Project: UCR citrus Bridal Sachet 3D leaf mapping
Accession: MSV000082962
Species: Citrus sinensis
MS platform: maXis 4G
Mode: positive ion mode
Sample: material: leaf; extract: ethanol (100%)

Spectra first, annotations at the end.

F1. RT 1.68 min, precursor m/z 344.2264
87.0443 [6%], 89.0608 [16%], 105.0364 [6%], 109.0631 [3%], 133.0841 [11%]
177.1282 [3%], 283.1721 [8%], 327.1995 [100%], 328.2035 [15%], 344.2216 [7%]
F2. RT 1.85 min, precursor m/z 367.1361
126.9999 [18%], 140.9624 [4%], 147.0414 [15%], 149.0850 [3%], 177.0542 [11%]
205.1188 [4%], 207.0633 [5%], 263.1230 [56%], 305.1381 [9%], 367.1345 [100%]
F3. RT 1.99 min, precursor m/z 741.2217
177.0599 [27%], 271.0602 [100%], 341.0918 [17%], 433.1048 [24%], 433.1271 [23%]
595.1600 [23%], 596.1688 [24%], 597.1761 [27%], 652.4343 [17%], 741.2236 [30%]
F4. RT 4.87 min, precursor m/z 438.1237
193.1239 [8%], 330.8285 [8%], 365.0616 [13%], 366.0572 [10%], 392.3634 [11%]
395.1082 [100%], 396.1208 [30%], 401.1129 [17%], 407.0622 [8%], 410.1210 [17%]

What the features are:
F1 (344.2264): Best structure, with high confidence: heptaethylene glycol, OCCOCCOCCOCCOCCOCCOCCO (C14H30O8, [M+NH4]+). Class: Organooxygen compounds. (p = 0.91).
Peak formulas, by exact mass: 327.1995 = C14H31O8+ (loss of NH3); 283.1721 = C12H27O7+ (piece *OCCOCCOCCOCCOCCOCCO); 133.0841 = C6H13O3+ (piece *CCOCCOCCO); 89.0608 = C4H9O2+ (piece *CCOCCO); 87.0443 = C4H7O2+
Possible structures for C14H30O8 [M+NH4]+ (probability): 91% heptaethylene glycol, OCCOCCOCCOCCOCCOCCOCCO; 9% something else
F2 (367.1361): Likely formula C16H24O8 ([M+Na]+, ion C16H24NaO8+). Class: Carboxylic acids and derivatives. (p = 0.93).
Peak formulas, by exact mass: 367.1345 = C16H24NaO8+ (precursor); 263.1230 = C13H20NaO4+; 205.1188 = C11H18NaO2+; 177.0542 = C10H9O3+; 147.0414 = C7H8NaO2+; 126.9999 = C3H4NaO4+
F3 (741.2217): The ion is C33H41O19+.
Peak formulas, by exact mass: 741.2236 = C33H41O19+ (precursor); 597.1761 = C27H33O15+; 595.1600 = C27H31O15+; 271.0602 = C15H11O5+
F4 (438.1237): Ion C20H18FN7O2P+; neutral C20H17FN7O2P, RDBE 16; structure open.
Peak formulas, by exact mass: 366.0572 = C17H10FN5O2P+ (loss of C3H8N2); 365.0616 = C18H11FN4O2P+ (loss of C2H7N3)
